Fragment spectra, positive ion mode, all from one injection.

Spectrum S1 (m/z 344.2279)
89.0600, 1000 [C4H9O2+ (*CCOCCO)]; 133.0859, 824 [C6H13O3+ (*CCOCCOCCO)]; 61.9020, 559;
210.1007, 523; 84.1152, 453
Assignment: [M+NH4]+ of C14H30O8: heptaethylene glycol, OCCOCCOCCOCCOCCOCCOCCO.
Candidates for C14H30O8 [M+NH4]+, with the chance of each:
  heptaethylene glycol, OCCOCCOCCOCCOCCOCCOCCO: 0.93
  not listed: 0.07

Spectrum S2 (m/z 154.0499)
112.0392, 1000 [C5H6NO2+ (loss of C2H2O)]; 140.0342, 733 [C6H6NO3+ (loss of CH2)]; 72.9372, 147;
154.0506, 147 [C7H8NO3+ (precursor)]; 113.9634, 87
Assignment: Likely formula C7H7NO3 ([M+H]+, ion C7H8NO3+).
Candidates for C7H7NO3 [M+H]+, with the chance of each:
  methyl 5-hydroxypyridine-2-carboxylate, COC(=O)c1ccc(O)cn1: 0.37
  not listed: 0.63

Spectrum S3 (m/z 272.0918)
272.0918, 1000 [C15H14NO4+ (precursor)]; 162.0549, 163 [C9H8NO2+ (loss of C6H6O2)]; 135.0441, 116 [C8H7O2+ (loss of C7H7NO2)];
134.0600, 95 [C8H8NO+ (loss of C7H6O3)]; 116.0494, 84 [C8H6N+ (loss of C7H8O4)]; 106.0650, 49 [C7H8N+ (loss of C8H6O4)];
257.0687, 34 [C14H11NO4+•]; 89.0386, 26 [C7H5+ (loss of C8H9NO4)]; 79.0542, 25 [C6H7+ (loss of C9H7NO4)];
136.0392, 24 [C7H6NO2+ (loss of C8H8O2)]; 137.0594, 20 [C8H9O2+ (loss of C7H5NO2)]; 91.0541, 17 [C7H7+ (loss of C8H7NO4)];
123.0440, 16 [C7H7O2+ (loss of C8H7NO2)]; 144.0442, 15 [C9H6NO+ (loss of C6H8O3)]; 117.0336, 9 [C8H5O+ (loss of C7H9NO3)];
55.9343, 8; 216.1020, 8 [C13H14NO2+ (loss of C2O2)]; 107.0489, 7 [C7H7O+ (loss of C8H7NO3)];
133.0523, 7; 95.0494, 6; 181.0647, 6;
153.0694, 6
Assignment: Likely formula C15H13NO4 ([M+H]+, ion C15H14NO4+).
Candidates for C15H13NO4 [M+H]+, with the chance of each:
  Oc1ccc(C2=NCCc3cc(O)c(O)cc32)cc1O (in silico): 0.12
  not listed: 0.88

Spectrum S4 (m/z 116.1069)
116.1070, 1000 [C6H14NO+ (precursor)]; 74.0964, 775 [C4H12N+ (loss of C2H2O)]; 43.0179, 94 [C2H3O+ (loss of C4H11N)];
46.0650, 67 [C2H8N+ (loss of C4H6O)]; 60.0445, 47 [C2H6NO+ (loss of C4H8)]; 88.0758, 41 [C4H10NO+ (loss of C2H4)];
42.0337, 35 [C2H4N+ (loss of C4H10O)]; 74.9373, 29; 70.0656, 27
Assignment: Composition C6H14NO+; not identified further.

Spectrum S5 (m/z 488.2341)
85.0284, 1000 [C4H5O2+]; 71.0491, 817 [C4H7O+]; 103.0753, 450 [C5H11O2+];
163.0966, 292 [C7H15O4+]; 57.0335, 225 [C3H5O+]; 129.0547, 225 [C6H9O3+];
57.0699, 150 [C4H9+]; 100.1122, 108; 85.0649, 100 [C5H9O+];
127.0751, 83 [C7H11O2+]; 111.0441, 79 [C6H7O2+]; 83.0491, 73 [C5H7O+];
55.0544, 56 [C4H7+]; 67.0540, 49 [C5H7+]; 240.0275, 41
Assignment: Likely formula C19H34O13 ([M+NH4]+, ion C19H38NO13+).

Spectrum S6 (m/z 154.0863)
137.0598, 1000 [C8H9O2+ (loss of NH3)]; 91.0541, 570 [C7H7+ (loss of CH5NO2)]; 72.9373, 270;
119.0493, 250 [C8H7O+ (loss of H2O + NH3)]; 113.9640, 150
Assignment: Composition C8H12NO2+; not identified further.

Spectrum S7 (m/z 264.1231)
176.0708, 1000 [C10H10NO2+ (loss of C4H8O2)]; 158.0600, 144 [C10H8NO+ (loss of C4H10O3)]; 133.0522, 125 [C8H7NO+•];
161.0474, 112 [C9H7NO2+•]; 148.0761, 81 [C9H10NO+ (loss of C5H8O3)]; 228.1027, 75 [C14H14NO2+ (loss of 2 H2O)];
72.0876, 59
Assignment: Likely formula C14H17NO4 ([M+H]+, ion C14H18NO4+).

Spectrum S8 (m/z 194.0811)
177.0545, 1000 [C10H9O3+ feruloyl acylium]; 145.0286, 622 [C9H5O2+ (loss of CH7NO)]; 117.0335, 450 [C8H5O+ (loss of C2H7NO2)];
89.0387, 300 [C7H5+ (loss of C3H7NO3)]; 194.0817, 207 [C10H12NO3+ (precursor)]; 149.0606, 114 [C9H9O2+ (loss of CH3NO)];
91.0542, 100 [C7H7+ benzyl/tropylium]; 134.0359, 93
Assignment: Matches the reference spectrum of Ferulamide. Formula C10H11NO3, ion [M+H]+, structure C(=Cc1ccc(O)c(OC)c1)C(N)=O. Regioisomers cannot be ruled out by MS2. Class: Phenylpropanoids and polyketides / Cinnamic acids and derivatives.

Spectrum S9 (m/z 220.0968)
220.0969, 1000 [C12H14NO3+ (precursor)]; 137.0598, 182 [C8H9O2+ (loss of C4H5NO)]; 91.0544, 84 [C7H7+ (loss of C5H7NO3)];
119.0492, 61 [C8H7O+ (loss of C4H7NO2)]; 218.0814, 55; 129.0701, 33 [C10H9+ (loss of C2H5NO3)];
115.0541, 25 [C9H7+ (loss of C3H7NO3)]; 161.0596, 20 [C10H9O2+ (loss of C2H5NO)]; 175.0757, 16 [C11H11O2+ (loss of CH3NO)]
Assignment: Composition C12H14NO3+; not identified further. Likely class: Tetrahydroisoquinolines.

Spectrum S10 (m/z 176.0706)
176.0706, 1000 [C10H10NO2+ (precursor)]; 158.0601, 424 [C10H8NO+ (loss of H2O)]; 133.0520, 294 [C8H7NO+•];
161.0476, 153 [C9H7NO2+•]; 148.0760, 112 [C9H10NO+ (loss of CO)]; 55.9343, 76;
114.9715, 65; 105.0572, 59 [C7H7N+•]; 84.9026, 52
Assignment: Composition C10H10NO2+; not identified further.

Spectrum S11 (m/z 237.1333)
87.0440, 1000 [C4H7O2+ (loss of C6H14O4)]; 213.9228, 127; 164.9148, 109;
73.0798, 78; 55.9345, 77; 230.0579, 72
Assignment: Likely formula C10H20O6 ([M+H]+, ion C10H21O6+).
Candidates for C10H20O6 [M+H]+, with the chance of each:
  2-[2-[2-(2-hydroxyethoxy)ethoxy]ethoxy]ethyl acetate, CC(=O)OCCOCCOCCOCCO (in silico): 0.20
  not listed: 0.80

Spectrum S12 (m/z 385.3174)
385.3174, 1000 [C20H41N4O3+ (precursor)]; 100.1120, 976 [C6H14N+]; 55.0542, 313 [C4H7+];
83.0855, 169 [C6H11+]; 142.1227, 145 [C8H16NO+]; 209.1646, 89 [C12H21N2O+ (loss of C8H20N2O2)];
269.1858, 80 [C14H25N2O3+ (loss of C6H16N2)]; 227.1756, 76 [C12H23N2O2+ (loss of C8H18N2O)]; 60.0443, 65 [C2H6NO+];
367.3078, 58 [C20H39N4O2+ (loss of H2O)]; 159.1499, 42 [C8H19N2O+]; 72.0444, 34;
182.1534, 30; 210.1490, 30; 228.1587, 27;
117.1385, 16; 82.0652, 13; 100.0755, 12;
59.0488, 12
Assignment: Likely formula C20H40N4O3 ([M+H]+, ion C20H41N4O3+). Likely class: Carboxylic acids and derivatives.
Candidates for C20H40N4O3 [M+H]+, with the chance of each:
  CC(=O)NCCCCCCNC(=O)CCCCC(=O)NCCCCCCN (in silico): 0.19
  not listed: 0.81

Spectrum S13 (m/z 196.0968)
137.0597, 1000 [C8H9O2+ (*CCc1ccc(O)c(O)c1)]; 91.0541, 481 [C7H7+ benzyl/tropylium]; 119.0492, 231 [C8H7O+ (loss of C2H7NO2)];
154.0863, 106 [C8H12NO2+ (loss of C2H2O)]; 196.0970, 38 [C10H14NO3+ (precursor)]; 109.0649, 21 [C7H9O+ (loss of C3H5NO2)];
70.9959, 18; 183.9388, 17
Assignment: Level 2: N-Acetyldopamine | C10H13NO3 | [M+H]+ | CC(=O)NCCc1ccc(O)c(O)c1. Class: Benzenoids > Phenols.

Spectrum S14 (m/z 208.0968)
137.0596, 1000 [C8H9O2+ (loss of C3H5NO)]; 166.0862, 706 [C9H12NO2+ (loss of C2H2O)]; 208.0971, 706 [C11H14NO3+ (precursor)];
121.0650, 206 [C8H9O+ (loss of C3H5NO2)]; 119.0492, 124 [C8H7O+ (loss of C3H7NO2)]; 149.0592, 124 [C9H9O2+ (loss of C2H5NO)];
91.0543, 118 [C7H7+ (loss of C4H7NO3)]; 103.0546, 65 [C8H7+ (loss of C3H7NO3)]; 131.0500, 65 [C9H7O+ (loss of C2H7NO2)];
69.0212, 50; 129.8478, 45
Assignment: Likely formula C11H13NO3 ([M+H]+, ion C11H14NO3+). Likely class: Tetrahydroisoquinolines.
Candidates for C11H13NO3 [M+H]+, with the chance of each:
  1-(6,7-dihydroxy-3,4-dihydro-1H-isoquinolin-2-yl)ethanone, CC(=O)N1CCc2cc(O)c(O)cc2C1: 0.48
  not listed: 0.52

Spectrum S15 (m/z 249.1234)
176.0707, 1000 [C10H10NO2+ (loss of C3H7NO)]; 189.1024, 1000 [C11H13N2O+ (loss of C2H4O2)]; 207.1131, 358 [C11H15N2O2+ (loss of C2H2O)];
148.0757, 283 [C9H10NO+ (loss of C4H7NO2)]; 148.0395, 226 [C8H6NO2+ (loss of C5H11NO)]; 146.0601, 162 [C9H8NO+ (loss of C4H9NO2)];
158.0605, 130 [C10H8NO+ (loss of C3H9NO2)]; 130.0652, 89 [C9H8N+ (loss of C4H9NO3)]; 249.1232, 77 [C13H17N2O3+ (precursor)];
134.0601, 70 [C8H8NO+ (loss of C5H9NO2)]; 231.1130, 66 [C13H15N2O2+ (loss of H2O)]; 103.0543, 40;
133.0527, 36; 203.1435, 36; 91.0542, 34;
131.0495, 34; 105.0700, 32; 55.9344, 26;
81.0702, 23; 108.0447, 23; 119.0853, 23;
175.1117, 23
Assignment: Likely formula C13H16N2O3 ([M+H]+, ion C13H17N2O3+).

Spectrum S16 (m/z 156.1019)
86.0600, 1000 [C4H8NO+ (loss of C4H6O)]; 156.1019, 861 [C8H14NO2+ (precursor)]; 69.0335, 261 [C4H5O+ (loss of C4H9NO)];
53.9390, 185; 53.0385, 154 [C4H5+ (loss of C4H9NO2)]; 71.0492, 105 [C4H7O+ (loss of C4H7NO)];
58.0651, 77 [C3H8N+ (loss of C5H6O2)]; 100.0755, 72 [C5H10NO+ (loss of C3H4O)]; 138.0911, 72 [C8H12NO+ (loss of H2O)];
115.9640, 69; 110.0963, 66 [C7H12N+ (loss of CH2O2)]; 57.0700, 63 [C4H9+ (loss of C4H5NO2)];
100.0393, 60 [C4H6NO2+ (loss of C4H8)]; 98.0599, 51 [C5H8NO+ (loss of C3H6O)]; 88.9523, 48;
92.9483, 48; 112.9760, 43; 55.0178, 40 [C3H3O+ (loss of C5H11NO)];
126.9548, 37; 133.9749, 32; 55.9344, 31;
68.0496, 31
Assignment: Composition C8H14NO2+; not identified further.

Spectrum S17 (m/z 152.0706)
107.0494, 1000 [C7H7O+ (loss of CH3NO)]; 152.0709, 1000 [C8H10NO2+ (precursor)]; 135.0443, 516 [C8H7O2+ (loss of NH3)];
106.0652, 355 [C7H8N+ (loss of CH2O2)]; 134.0606, 323 [C8H8NO+ (loss of H2O)]; 109.0288, 277 [C6H5O2+ (loss of C2H5N)];
47.0342, 271; 81.0715, 258
Assignment: Composition C8H10NO2+; not identified further. Likely class: Phenols.

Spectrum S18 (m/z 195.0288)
195.0288, 1000 [C9H7O5+ (precursor)]; 65.0387, 243 [C5H5+ (loss of C4H2O5)]; 177.0179, 129 [C9H5O4+ (loss of H2O)];
149.0234, 93 [C8H5O3+ (loss of CH2O2)]; 93.0339, 69 [C6H5O+ (loss of C3H2O4)]; 137.8898, 56;
111.1023, 54
Assignment: Likely formula C9H6O5 ([M+H]+, ion C9H7O5+).
Candidates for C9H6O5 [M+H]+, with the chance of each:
  4,6-dihydroxy-3-oxo-1H-2-benzofuran-5-carbaldehyde, O=Cc1c(O)cc2c(c1O)C(=O)OC2: 0.11
  6,7,8-trihydroxycoumarin, O=c1ccc2cc(O)c(O)c(O)c2o1: 0.04
  3,4,8-Trihydroxycoumarin, O=c1oc2c(O)cccc2c(O)c1O: 0.03
  not listed: 0.82

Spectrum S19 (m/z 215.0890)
215.0897, 1000 [C14H15S+ (precursor)]; 91.0547, 35 [C7H7+ (loss of C7H8S)]; 131.0852, 33 [C10H11+ (loss of C4H4S)];
57.0697, 28 [C4H9+ (loss of C10H6S)]; 157.1015, 26 [C12H13+ (loss of C2H2S)]; 142.0783, 24 [C11H10+•];
55.9346, 21; 105.0699, 20 [C8H9+ (loss of C6H6S)]; 81.0697, 19 [C6H9+ (loss of C8H6S)];
173.0929, 18
Assignment: Best ion formula, uncertain: C14H15S+.

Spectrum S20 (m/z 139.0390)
111.0440, 1000 [C6H7O2+ (loss of CO)]; 65.0386, 837 [C5H5+ (loss of C2H2O3)]; 93.0336, 469 [C6H5O+ (loss of CH2O2)];
139.0395, 306 [C7H7O3+ (precursor)]; 116.9723, 235; 56.0734, 102;
57.9349, 94; 73.8766, 87; 88.8953, 81
Assignment: Composition C7H7O3+; not identified further.

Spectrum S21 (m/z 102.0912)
102.0913, 1000 [C5H12NO+ (precursor)]; 74.0601, 256 [C3H8NO+ (loss of C2H4)]; 46.0287, 159 [CH4NO+ (loss of C4H8)];
79.0180, 83; 56.9648, 71; 56.0494, 56 [C3H6N+ (loss of C2H6O)];
88.0231, 38; 70.0126, 24; 42.0337, 20 [C2H4N+ (loss of C3H8O)];
74.0963, 16 [C4H12N+ (loss of CO)]; 43.0541, 13 [C3H7+ (loss of C2H5NO)]
Assignment: Composition C5H12NO+; not identified further.

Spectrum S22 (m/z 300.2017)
89.0595, 1000 [C4H9O2+]; 133.0862, 289 [C6H13O3+ (loss of C6H17NO4)]; 156.0658, 211 [C7H10NO3+ (loss of C5H20O4)];
283.1733, 189
Assignment: Composition C12H30NO7+; not identified further.

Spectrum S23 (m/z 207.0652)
175.0387, 1000 [C10H7O3+ (loss of CH4O)]; 119.0487, 864 [C8H7O+ (loss of C3H4O3)]; 91.0545, 818 [C7H7+ (loss of C4H4O4)];
207.0653, 727 [C11H11O4+ (precursor)]
Assignment: Composition C11H11O4+; not identified further.
Candidates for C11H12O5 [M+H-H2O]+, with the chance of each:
  Sinapic acid, COc1cc(C=CC(=O)O)cc(OC)c1O: 0.11
  not listed: 0.89

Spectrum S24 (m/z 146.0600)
146.0601, 1000 [C9H8NO+ (precursor)]; 91.0541, 34 [C7H7+ (loss of C2HNO)]; 104.0494, 29 [C7H6N+ (loss of C2H2O)];
113.0100, 24
Assignment: Composition C9H8NO+; not identified further.

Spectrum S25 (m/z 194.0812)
152.0709, 1000 [C8H10NO2+ (loss of C2H2O)]; 107.0492, 536 [C7H7O+ (loss of C3H5NO2)]; 135.0440, 464 [C8H7O2+ (loss of C2H5NO)];
106.0647, 145 [C7H8N+ (loss of C3H4O3)]; 134.0611, 145
Assignment: Composition C10H12NO3+; not identified further.
